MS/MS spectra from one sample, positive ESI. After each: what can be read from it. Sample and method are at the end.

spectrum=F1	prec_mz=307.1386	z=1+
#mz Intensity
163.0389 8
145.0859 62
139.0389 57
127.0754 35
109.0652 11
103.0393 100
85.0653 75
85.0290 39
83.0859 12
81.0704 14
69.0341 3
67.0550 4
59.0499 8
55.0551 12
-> Ion formula C13H23O8+; adduct and structure open. CE 27.5.
Peak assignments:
163.0389: C9H7O3+
145.0859: C7H13O3+
139.0389: C7H7O3+
127.0754: C7H11O2+
109.0652: C7H9O+
103.0393: C4H7O3+
85.0653: C5H9O+
85.0290: C4H5O2+
83.0859: C6H11+
81.0704: C6H9+
67.0550: C5H7+
59.0499: C3H7O+
55.0551: C4H7+

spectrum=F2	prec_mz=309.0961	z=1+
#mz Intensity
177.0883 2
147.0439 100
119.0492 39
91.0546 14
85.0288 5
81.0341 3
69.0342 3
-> Ion formula C15H17O7+; adduct and structure open. Likely class: Cinnamic acids and derivatives. CE 27.5.
Peak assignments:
147.0439: C9H7O2+
119.0492: C8H7O+
91.0546: C7H7+
85.0288: C4H5O2+

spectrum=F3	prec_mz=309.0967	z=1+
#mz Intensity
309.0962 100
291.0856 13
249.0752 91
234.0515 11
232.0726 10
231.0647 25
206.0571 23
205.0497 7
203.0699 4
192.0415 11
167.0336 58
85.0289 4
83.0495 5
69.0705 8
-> Likely formula C15H16O7 ([M+H]+, ion C15H17O7+). Likely class: Benzopyrans. CE 27.5.
Peak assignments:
309.0962: precursor
249.0752: C13H13O5+
232.0726: C13H12O4+•
231.0647: C13H11O4+
206.0571: C11H10O4+•
205.0497: C11H9O4+
203.0699: C12H11O3+
192.0415: C10H8O4+•
167.0336: C8H7O4+
85.0289: C4H5O2+
83.0495: C5H7O+
69.0705: C5H9+

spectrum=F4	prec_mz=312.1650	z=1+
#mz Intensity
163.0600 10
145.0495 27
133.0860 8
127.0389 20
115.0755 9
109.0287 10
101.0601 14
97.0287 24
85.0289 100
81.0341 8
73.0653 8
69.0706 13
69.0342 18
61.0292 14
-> Likely formula C12H22O8 ([M+NH4]+, ion C12H26NO8+). CE 27.5.
Peak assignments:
163.0600: C6H11O5+
145.0495: C6H9O4+
133.0860: C6H13O3+
127.0389: C6H7O3+
115.0755: C6H11O2+
109.0287: C6H5O2+
101.0601: C5H9O2+
97.0287: C5H5O2+
85.0289: C4H5O2+
81.0341: C5H5O+
73.0653: C4H9O+
69.0706: C5H9+
69.0342: C4H5O+
61.0292: C2H5O2+

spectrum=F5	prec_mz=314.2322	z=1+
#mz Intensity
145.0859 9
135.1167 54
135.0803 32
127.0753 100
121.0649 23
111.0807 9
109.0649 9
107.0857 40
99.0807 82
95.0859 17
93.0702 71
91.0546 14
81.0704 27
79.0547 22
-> Likely formula C17H28O4 ([M+NH4]+, ion C17H32NO4+). CE 27.5.
Peak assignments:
145.0859: C7H13O3+
135.1167: C10H15+
135.0803: C9H11O+
127.0753: C7H11O2+
121.0649: C8H9O+
111.0807: C7H11O+
109.0649: C7H9O+
107.0857: C8H11+
99.0807: C6H11O+
95.0859: C7H11+
93.0702: C7H9+
91.0546: C7H7+
81.0704: C6H9+
79.0547: C6H7+

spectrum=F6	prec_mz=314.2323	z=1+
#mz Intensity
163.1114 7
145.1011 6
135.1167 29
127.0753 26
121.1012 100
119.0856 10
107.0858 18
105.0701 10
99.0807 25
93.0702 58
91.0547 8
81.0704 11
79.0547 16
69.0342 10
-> Likely formula C17H28O4 ([M+NH4]+, ion C17H32NO4+). CE 27.5.
Peak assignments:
163.1114: C11H15O+
145.1011: C11H13+
135.1167: C10H15+
127.0753: C7H11O2+
121.1012: C9H13+
119.0856: C9H11+
107.0858: C8H11+
105.0701: C8H9+
99.0807: C6H11O+
93.0702: C7H9+
91.0547: C7H7+
81.0704: C6H9+
79.0547: C6H7+
69.0342: C4H5O+

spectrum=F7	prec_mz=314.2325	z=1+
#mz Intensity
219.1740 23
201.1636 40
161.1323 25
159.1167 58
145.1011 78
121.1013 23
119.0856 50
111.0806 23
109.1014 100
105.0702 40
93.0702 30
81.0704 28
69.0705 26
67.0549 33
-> Likely formula C17H28O4 ([M+NH4]+, ion C17H32NO4+). CE 27.5.
Peak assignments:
219.1740: C15H23O+
201.1636: C15H21+
161.1323: C12H17+
159.1167: C12H15+
145.1011: C11H13+
121.1013: C9H13+
119.0856: C9H11+
111.0806: C7H11O+
109.1014: C8H13+
105.0702: C8H9+
93.0702: C7H9+
81.0704: C6H9+
69.0705: C5H9+
67.0549: C5H7+

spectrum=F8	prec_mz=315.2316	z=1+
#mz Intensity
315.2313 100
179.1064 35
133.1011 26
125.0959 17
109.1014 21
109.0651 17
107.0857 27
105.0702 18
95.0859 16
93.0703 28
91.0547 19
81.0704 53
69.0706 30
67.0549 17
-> Ion formula C21H31O2+; adduct and structure open. CE 27.5.
Peak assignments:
315.2313: precursor
179.1064: C11H15O2+
133.1011: C10H13+
125.0959: C8H13O+
109.1014: C8H13+
109.0651: C7H9O+
107.0857: C8H11+
105.0702: C8H9+
95.0859: C7H11+
93.0703: C7H9+
91.0547: C7H7+
81.0704: C6H9+
69.0706: C5H9+
67.0549: C5H7+

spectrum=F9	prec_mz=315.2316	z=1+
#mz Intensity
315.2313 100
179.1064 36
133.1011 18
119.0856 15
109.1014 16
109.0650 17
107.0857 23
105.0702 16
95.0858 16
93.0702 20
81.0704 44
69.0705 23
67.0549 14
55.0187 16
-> Ion formula C21H31O2+; adduct and structure open. CE 27.5.
Peak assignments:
315.2313: precursor
179.1064: C11H15O2+
133.1011: C10H13+
119.0856: C9H11+
109.1014: C8H13+
109.0650: C7H9O+
107.0857: C8H11+
105.0702: C8H9+
95.0858: C7H11+
93.0702: C7H9+
81.0704: C6H9+
69.0705: C5H9+
67.0549: C5H7+
55.0187: C3H3O+

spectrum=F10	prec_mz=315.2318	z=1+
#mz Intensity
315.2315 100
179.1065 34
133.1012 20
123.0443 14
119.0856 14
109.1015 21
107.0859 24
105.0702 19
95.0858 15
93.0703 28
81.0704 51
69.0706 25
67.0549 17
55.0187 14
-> Ion formula C21H31O2+; adduct and structure open. CE 27.5.
Peak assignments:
315.2315: precursor
179.1065: C11H15O2+
133.1012: C10H13+
123.0443: C7H7O2+
119.0856: C9H11+
109.1015: C8H13+
107.0859: C8H11+
105.0702: C8H9+
95.0858: C7H11+
93.0703: C7H9+
81.0704: C6H9+
69.0706: C5H9+
67.0549: C5H7+
55.0187: C3H3O+

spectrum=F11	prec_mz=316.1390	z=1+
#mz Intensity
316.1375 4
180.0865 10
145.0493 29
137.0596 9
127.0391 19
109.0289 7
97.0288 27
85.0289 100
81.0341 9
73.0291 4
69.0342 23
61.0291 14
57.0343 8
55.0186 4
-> Likely formula C14H18O7 ([M+NH4]+, ion C14H22NO7+). Likely class: Organooxygen compounds. CE 27.5.
Ranked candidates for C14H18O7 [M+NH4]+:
O=C(Cc1ccccc1)OC1OC(CO)C(O)C(O)C1O (in silico) 0.18
O=C(Cc1ccccc1)OC1OC(C(O)CO)C(O)C1O 0.06
not listed 0.76
Peak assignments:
316.1375: precursor
180.0865: C6H14NO5+
145.0493: C6H9O4+
137.0596: C8H9O2+
127.0391: C6H7O3+
109.0289: C6H5O2+
97.0288: C5H5O2+
85.0289: C4H5O2+
81.0341: C5H5O+
69.0342: C4H5O+
61.0291: C2H5O2+
57.0343: C3H5O+

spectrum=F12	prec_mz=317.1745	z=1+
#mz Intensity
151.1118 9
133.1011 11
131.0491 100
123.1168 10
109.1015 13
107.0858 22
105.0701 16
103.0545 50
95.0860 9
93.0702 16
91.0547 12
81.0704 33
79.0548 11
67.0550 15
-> Likely formula C19H24O4 ([M+H]+, ion C19H25O4+). CE 27.5.
Peak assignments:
151.1118: C10H15O+
133.1011: C10H13+
131.0491: C9H7O+
123.1168: C9H15+
109.1015: C8H13+
107.0858: C8H11+
105.0701: C8H9+
103.0545: C8H7+
95.0860: C7H11+
93.0702: C7H9+
91.0547: C7H7+
81.0704: C6H9+
79.0548: C6H7+
67.0550: C5H7+

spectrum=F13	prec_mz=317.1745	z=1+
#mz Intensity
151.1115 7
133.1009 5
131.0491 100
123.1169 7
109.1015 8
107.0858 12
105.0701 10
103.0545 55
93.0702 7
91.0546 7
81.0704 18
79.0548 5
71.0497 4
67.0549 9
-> Likely formula C19H24O4 ([M+H]+, ion C19H25O4+). CE 27.5.
Peak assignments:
151.1115: C10H15O+
133.1009: C10H13+
131.0491: C9H7O+
123.1169: C9H15+
109.1015: C8H13+
107.0858: C8H11+
105.0701: C8H9+
103.0545: C8H7+
93.0702: C7H9+
91.0546: C7H7+
81.0704: C6H9+
79.0548: C6H7+
71.0497: C4H7O+
67.0549: C5H7+

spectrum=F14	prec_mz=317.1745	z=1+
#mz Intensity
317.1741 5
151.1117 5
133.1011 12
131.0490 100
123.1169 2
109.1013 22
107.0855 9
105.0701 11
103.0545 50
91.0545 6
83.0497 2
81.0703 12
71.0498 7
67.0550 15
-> Likely formula C19H24O4 ([M+H]+, ion C19H25O4+). CE 27.5.
Peak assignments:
317.1741: precursor
151.1117: C10H15O+
133.1011: C10H13+
131.0490: C9H7O+
109.1013: C8H13+
107.0855: C8H11+
105.0701: C8H9+
103.0545: C8H7+
91.0545: C7H7+
81.0703: C6H9+
71.0498: C4H7O+
67.0550: C5H7+

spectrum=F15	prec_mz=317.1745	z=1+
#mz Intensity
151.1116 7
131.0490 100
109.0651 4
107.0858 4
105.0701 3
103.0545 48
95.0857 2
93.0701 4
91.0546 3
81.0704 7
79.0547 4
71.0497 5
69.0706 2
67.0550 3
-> Likely formula C19H24O4 ([M+H]+, ion C19H25O4+). CE 27.5.
Peak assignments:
151.1116: C10H15O+
131.0490: C9H7O+
103.0545: C8H7+
81.0704: C6H9+
71.0497: C4H7O+

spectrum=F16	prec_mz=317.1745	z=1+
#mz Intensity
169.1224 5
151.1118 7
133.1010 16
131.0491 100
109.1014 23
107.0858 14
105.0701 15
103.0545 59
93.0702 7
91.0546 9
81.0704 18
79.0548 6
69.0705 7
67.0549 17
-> Likely formula C19H24O4 ([M+H]+, ion C19H25O4+). CE 27.5.
Peak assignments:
169.1224: C10H17O2+
151.1118: C10H15O+
133.1010: C10H13+
131.0491: C9H7O+
109.1014: C8H13+
107.0858: C8H11+
105.0701: C8H9+
103.0545: C8H7+
93.0702: C7H9+
91.0546: C7H7+
81.0704: C6H9+
79.0548: C6H7+
69.0705: C5H9+
67.0549: C5H7+

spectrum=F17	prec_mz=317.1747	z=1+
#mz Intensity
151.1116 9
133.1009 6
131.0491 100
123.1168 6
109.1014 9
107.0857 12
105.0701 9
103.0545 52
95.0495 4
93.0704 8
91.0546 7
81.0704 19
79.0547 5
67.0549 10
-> Likely formula C19H24O4 ([M+H]+, ion C19H25O4+). CE 27.5.
Peak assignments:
151.1116: C10H15O+
133.1009: C10H13+
131.0491: C9H7O+
123.1168: C9H15+
109.1014: C8H13+
107.0857: C8H11+
105.0701: C8H9+
103.0545: C8H7+
93.0704: C7H9+
91.0546: C7H7+
81.0704: C6H9+
79.0547: C6H7+
67.0549: C5H7+

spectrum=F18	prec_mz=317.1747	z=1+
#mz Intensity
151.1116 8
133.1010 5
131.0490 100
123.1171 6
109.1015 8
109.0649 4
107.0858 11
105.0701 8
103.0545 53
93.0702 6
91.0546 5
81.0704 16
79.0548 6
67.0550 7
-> Likely formula C19H24O4 ([M+H]+, ion C19H25O4+). CE 27.5.
Peak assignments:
151.1116: C10H15O+
133.1010: C10H13+
131.0490: C9H7O+
123.1171: C9H15+
109.1015: C8H13+
109.0649: C7H9O+
107.0858: C8H11+
105.0701: C8H9+
103.0545: C8H7+
93.0702: C7H9+
91.0546: C7H7+
81.0704: C6H9+
79.0548: C6H7+
67.0550: C5H7+

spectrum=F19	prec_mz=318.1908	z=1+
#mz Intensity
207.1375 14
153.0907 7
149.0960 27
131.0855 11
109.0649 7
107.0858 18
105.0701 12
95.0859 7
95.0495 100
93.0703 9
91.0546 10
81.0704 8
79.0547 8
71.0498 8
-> Likely formula C15H24O6 ([M+NH4]+, ion C15H28NO6+). CE 27.5.
Peak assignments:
207.1375: C13H19O2+
153.0907: C9H13O2+
149.0960: C10H13O+
131.0855: C10H11+
109.0649: C7H9O+
107.0858: C8H11+
105.0701: C8H9+
95.0859: C7H11+
95.0495: C6H7O+
93.0703: C7H9+
91.0546: C7H7+
81.0704: C6H9+
79.0547: C6H7+
71.0498: C4H7O+

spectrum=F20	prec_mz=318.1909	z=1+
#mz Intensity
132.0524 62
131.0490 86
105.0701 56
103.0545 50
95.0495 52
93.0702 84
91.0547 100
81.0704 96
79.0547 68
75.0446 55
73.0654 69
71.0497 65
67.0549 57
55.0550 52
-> Likely formula C15H24O6 ([M+NH4]+, ion C15H28NO6+). CE 27.5.
Peak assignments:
131.0490: C9H7O+
105.0701: C8H9+
103.0545: C8H7+
95.0495: C6H7O+
93.0702: C7H9+
91.0547: C7H7+
81.0704: C6H9+
79.0547: C6H7+
75.0446: C3H7O2+
73.0654: C4H9O+
71.0497: C4H7O+
67.0549: C5H7+
55.0550: C4H7+

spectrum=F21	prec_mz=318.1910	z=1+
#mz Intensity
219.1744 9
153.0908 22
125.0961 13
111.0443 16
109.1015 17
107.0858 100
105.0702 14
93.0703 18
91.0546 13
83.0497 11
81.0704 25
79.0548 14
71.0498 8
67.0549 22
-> Best ion formula, uncertain: C15H28NO6+. CE 27.5.
Peak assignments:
153.0908: C9H13O2+
125.0961: C8H13O+
111.0443: C6H7O2+
109.1015: C8H13+
107.0858: C8H11+
105.0702: C8H9+
93.0703: C7H9+
91.0546: C7H7+
83.0497: C5H7O+
81.0704: C6H9+
79.0548: C6H7+
71.0498: C4H7O+
67.0549: C5H7+

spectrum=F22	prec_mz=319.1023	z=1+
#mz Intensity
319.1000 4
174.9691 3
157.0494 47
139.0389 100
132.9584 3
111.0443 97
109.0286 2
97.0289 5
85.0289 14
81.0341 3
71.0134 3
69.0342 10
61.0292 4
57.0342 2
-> Likely formula C13H18O9 ([M+H]+, ion C13H19O9+). CE 27.5.
Peak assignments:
319.1000: precursor
157.0494: C7H9O4+
139.0389: C7H7O3+
111.0443: C6H7O2+
97.0289: C5H5O2+
85.0289: C4H5O2+
69.0342: C4H5O+
61.0292: C2H5O2+

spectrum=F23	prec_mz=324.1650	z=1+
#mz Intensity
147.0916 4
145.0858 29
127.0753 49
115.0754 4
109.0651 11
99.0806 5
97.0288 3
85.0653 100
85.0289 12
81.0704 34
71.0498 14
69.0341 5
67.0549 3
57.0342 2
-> Likely formula C13H22O8 ([M+NH4]+, ion C13H26NO8+). CE 27.5.
Peak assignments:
145.0858: C7H13O3+
127.0753: C7H11O2+
115.0754: C6H11O2+
109.0651: C7H9O+
99.0806: C6H11O+
85.0653: C5H9O+
85.0289: C4H5O2+
81.0704: C6H9+
71.0498: C4H7O+
69.0341: C4H5O+

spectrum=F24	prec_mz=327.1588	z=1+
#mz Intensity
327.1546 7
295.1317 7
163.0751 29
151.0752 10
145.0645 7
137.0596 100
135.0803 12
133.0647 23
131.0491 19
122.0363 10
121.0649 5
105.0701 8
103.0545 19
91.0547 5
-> Ion formula C20H23O4+; adduct and structure open. CE 27.5.
Ranked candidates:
Secoisolariciresinol, COc1cc(CC(CO)C(CO)Cc2ccc(O)c(OC)c2)ccc1O as [M+H-2H2O]+ 0.30
COc1ccc2c(c1)CC(C1COc3ccc(OC)cc3C1)CO2 as [M+H]+ 0.03
not listed 0.67
Peak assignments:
163.0751: C10H11O2+
151.0752: C9H11O2+
145.0645: C10H9O+
137.0596: C8H9O2+
135.0803: C9H11O+
133.0647: C9H9O+
131.0491: C9H7O+
121.0649: C8H9O+
105.0701: C8H9+
103.0545: C8H7+
91.0547: C7H7+

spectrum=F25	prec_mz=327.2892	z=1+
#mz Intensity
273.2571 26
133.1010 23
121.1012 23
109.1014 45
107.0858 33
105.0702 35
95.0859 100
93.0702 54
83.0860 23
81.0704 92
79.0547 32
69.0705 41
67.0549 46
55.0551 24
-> Ion formula C20H39O3+; adduct and structure open. CE 27.5.
Peak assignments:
273.2571: C20H33+
133.1010: C10H13+
121.1012: C9H13+
109.1014: C8H13+
107.0858: C8H11+
105.0702: C8H9+
95.0859: C7H11+
93.0702: C7H9+
83.0860: C6H11+
81.0704: C6H9+
79.0547: C6H7+
69.0705: C5H9+
67.0549: C5H7+
55.0551: C4H7+

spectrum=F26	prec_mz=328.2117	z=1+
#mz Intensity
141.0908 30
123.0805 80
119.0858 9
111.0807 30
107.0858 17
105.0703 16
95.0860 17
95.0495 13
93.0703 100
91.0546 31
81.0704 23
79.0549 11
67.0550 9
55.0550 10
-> Likely formula C17H26O5 ([M+NH4]+, ion C17H30NO5+). CE 27.5.
Peak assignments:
141.0908: C8H13O2+
123.0805: C8H11O+
119.0858: C9H11+
111.0807: C7H11O+
107.0858: C8H11+
105.0703: C8H9+
95.0860: C7H11+
95.0495: C6H7O+
93.0703: C7H9+
91.0546: C7H7+
81.0704: C6H9+
79.0549: C6H7+
67.0550: C5H7+
55.0550: C4H7+

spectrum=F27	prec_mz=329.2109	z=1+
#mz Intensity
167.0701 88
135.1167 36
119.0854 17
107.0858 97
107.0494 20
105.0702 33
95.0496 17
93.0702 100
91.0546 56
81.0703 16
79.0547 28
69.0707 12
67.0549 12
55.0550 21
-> Ion formula C21H29O3+; adduct and structure open. CE 27.5.
Peak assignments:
167.0701: C9H11O3+
135.1167: C10H15+
119.0854: C9H11+
107.0858: C8H11+
107.0494: C7H7O+
105.0702: C8H9+
95.0496: C6H7O+
93.0702: C7H9+
91.0546: C7H7+
81.0703: C6H9+
79.0547: C6H7+
69.0707: C5H9+
67.0549: C5H7+
55.0550: C4H7+

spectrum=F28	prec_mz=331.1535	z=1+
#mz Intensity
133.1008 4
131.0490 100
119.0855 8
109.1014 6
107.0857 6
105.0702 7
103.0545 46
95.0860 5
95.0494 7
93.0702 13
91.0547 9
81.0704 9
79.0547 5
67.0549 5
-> Ion formula C19H23O5+; adduct and structure open. CE 27.5.
Peak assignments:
131.0490: C9H7O+
119.0855: C9H11+
109.1014: C8H13+
107.0857: C8H11+
105.0702: C8H9+
103.0545: C8H7+
95.0860: C7H11+
95.0494: C6H7O+
93.0702: C7H9+
91.0547: C7H7+
81.0704: C6H9+
79.0547: C6H7+
67.0549: C5H7+

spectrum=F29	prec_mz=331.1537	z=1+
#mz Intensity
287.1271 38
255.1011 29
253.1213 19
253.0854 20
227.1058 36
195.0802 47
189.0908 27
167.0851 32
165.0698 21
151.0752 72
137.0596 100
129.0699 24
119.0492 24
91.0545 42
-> Ion formula C19H23O5+; adduct and structure open. CE 27.5.
Peak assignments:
255.1011: C16H15O3+
253.0854: C16H13O3+
195.0802: C14H11O+
189.0908: C12H13O2+
167.0851: C13H11+
165.0698: C13H9+
151.0752: C9H11O2+
137.0596: C8H9O2+
129.0699: C10H9+
119.0492: C8H7O+
91.0545: C7H7+

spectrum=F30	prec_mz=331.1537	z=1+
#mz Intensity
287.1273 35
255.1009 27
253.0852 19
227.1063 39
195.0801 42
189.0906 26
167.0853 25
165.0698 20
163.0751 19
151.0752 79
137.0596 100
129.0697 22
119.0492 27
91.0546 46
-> Likely formula C19H22O5 ([M+H]+, ion C19H23O5+). CE 27.5.
Peak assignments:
287.1273: C17H19O4+
227.1063: C15H15O2+
195.0801: C14H11O+
189.0906: C12H13O2+
167.0853: C13H11+
165.0698: C13H9+
163.0751: C10H11O2+
151.0752: C9H11O2+
137.0596: C8H9O2+
129.0697: C10H9+
119.0492: C8H7O+
91.0546: C7H7+

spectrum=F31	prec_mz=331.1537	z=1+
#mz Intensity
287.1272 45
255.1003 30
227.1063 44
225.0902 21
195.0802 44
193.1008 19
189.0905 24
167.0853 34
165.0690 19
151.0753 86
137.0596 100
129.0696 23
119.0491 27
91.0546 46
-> Ion formula C19H23O5+; adduct and structure open. CE 27.5.
Peak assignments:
287.1272: C17H19O4+
227.1063: C15H15O2+
195.0802: C14H11O+
193.1008: C15H13+
189.0905: C12H13O2+
167.0853: C13H11+
151.0753: C9H11O2+
137.0596: C8H9O2+
129.0696: C10H9+
119.0491: C8H7O+
91.0546: C7H7+

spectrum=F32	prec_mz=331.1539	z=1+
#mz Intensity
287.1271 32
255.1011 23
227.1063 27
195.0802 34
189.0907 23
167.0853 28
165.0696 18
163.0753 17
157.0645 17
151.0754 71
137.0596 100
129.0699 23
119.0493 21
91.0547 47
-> Ion formula C19H23O5+; adduct and structure open. CE 27.5.
Peak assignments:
255.1011: C16H15O3+
227.1063: C15H15O2+
195.0802: C14H11O+
189.0907: C12H13O2+
167.0853: C13H11+
165.0696: C13H9+
163.0753: C10H11O2+
157.0645: C11H9O+
151.0754: C9H11O2+
137.0596: C8H9O2+
129.0699: C10H9+
119.0493: C8H7O+
91.0547: C7H7+

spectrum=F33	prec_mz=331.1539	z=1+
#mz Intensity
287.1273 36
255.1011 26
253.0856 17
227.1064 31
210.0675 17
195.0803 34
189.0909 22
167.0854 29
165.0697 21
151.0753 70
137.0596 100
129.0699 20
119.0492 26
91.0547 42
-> Ion formula C19H23O5+; adduct and structure open. CE 27.5.
Peak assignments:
287.1273: C17H19O4+
255.1011: C16H15O3+
253.0856: C16H13O3+
227.1064: C15H15O2+
210.0675: C14H10O2+•
195.0803: C14H11O+
189.0909: C12H13O2+
167.0854: C13H11+
165.0697: C13H9+
151.0753: C9H11O2+
137.0596: C8H9O2+
129.0699: C10H9+
119.0492: C8H7O+
91.0547: C7H7+

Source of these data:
Organism listed for the study: Illicium henryi
Mass spectrometer: Q Exactive
Data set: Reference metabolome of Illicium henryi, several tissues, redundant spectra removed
